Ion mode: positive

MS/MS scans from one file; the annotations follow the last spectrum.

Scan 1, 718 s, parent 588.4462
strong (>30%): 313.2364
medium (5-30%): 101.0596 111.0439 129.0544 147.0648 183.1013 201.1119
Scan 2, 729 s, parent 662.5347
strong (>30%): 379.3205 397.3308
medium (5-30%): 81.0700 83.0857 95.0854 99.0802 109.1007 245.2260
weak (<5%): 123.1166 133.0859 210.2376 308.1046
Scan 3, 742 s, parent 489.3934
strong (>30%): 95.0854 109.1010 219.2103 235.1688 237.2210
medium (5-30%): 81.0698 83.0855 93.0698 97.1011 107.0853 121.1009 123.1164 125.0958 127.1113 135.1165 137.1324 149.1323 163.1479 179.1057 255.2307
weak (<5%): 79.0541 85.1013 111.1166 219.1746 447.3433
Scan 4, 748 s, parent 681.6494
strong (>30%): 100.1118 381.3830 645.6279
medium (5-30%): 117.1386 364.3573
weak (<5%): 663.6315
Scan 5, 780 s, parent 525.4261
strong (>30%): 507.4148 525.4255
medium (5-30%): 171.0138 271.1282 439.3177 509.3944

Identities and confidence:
1 (588.4462): Ion C32H62NO8+, likely [M+NH4]+ of C32H58O8; structure open.
Fragment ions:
  m/z 101.0596 C5H9O2+
  m/z 111.0439 C6H7O2+
  m/z 129.0544 C6H9O3+
  m/z 147.0648 C6H11O4+
  m/z 183.1013 C10H15O3+
  m/z 201.1119 C10H17O4+
  m/z 313.2364 C18H33O4+
2 (662.5347): Best ion formula, uncertain: C40H72NO6+. Estimated probability 0.61.
Fragment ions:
  m/z 81.0700 C6H9+
  m/z 83.0857 C6H11+
  m/z 95.0854 C7H11+
  m/z 99.0802 C6H11O+
  m/z 109.1007 C8H13+
  m/z 123.1166 C9H15+
  m/z 245.2260 C18H29+
  m/z 379.3205 C24H43O3+
  m/z 397.3308 C24H45O4+
3 (489.3934): Best ion formula, uncertain: C31H53O4+. Estimated probability 0.90.
Fragment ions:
  m/z 79.0541 C6H7+
  m/z 81.0698 C6H9+
  m/z 83.0855 C6H11+
  m/z 85.1013 C6H13+
  m/z 93.0698 C7H9+
  m/z 95.0854 C7H11+
  m/z 97.1011 C7H13+
  m/z 107.0853 C8H11+
  m/z 109.1010 C8H13+
  m/z 111.1166 C8H15+
  m/z 121.1009 C9H13+
  m/z 123.1164 C9H15+
  m/z 125.0958 C8H13O+
  m/z 127.1113 C8H15O+
  m/z 135.1165 C10H15+
  m/z 137.1324 C10H17+
  m/z 149.1323 C11H17+
  m/z 163.1479 C12H19+
  m/z 179.1057 C11H15O2+
  m/z 219.2103 C16H27+
  m/z 235.1688 C15H23O2+
  m/z 237.2210 C16H29O+
  m/z 255.2307 C16H31O2+
4 (681.6494): The ion is C42H85N2O4+. Class: Fatty Acyls.
Fragment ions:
  m/z 100.1118 C6H14N+
  m/z 117.1386 C6H17N2+
  m/z 364.3573 C24H46NO+
  m/z 381.3830 C24H49N2O+
  m/z 645.6279 C42H81N2O2+ (2 H2O lost)
5 (525.4261): Formula C30H56N2O5 ([M+H]+), rings plus double bonds: 4. No structure assigned.
Fragment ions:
  m/z 271.1282 C12H19N2O5+
  m/z 439.3177 C24H43N2O5+ (C6H14 lost)
  m/z 507.4148 C30H55N2O4+ (H2O lost)
  m/z 509.3944 C29H53N2O5+ (CH4 lost)
  m/z 525.4255 C30H57N2O5+ precursor
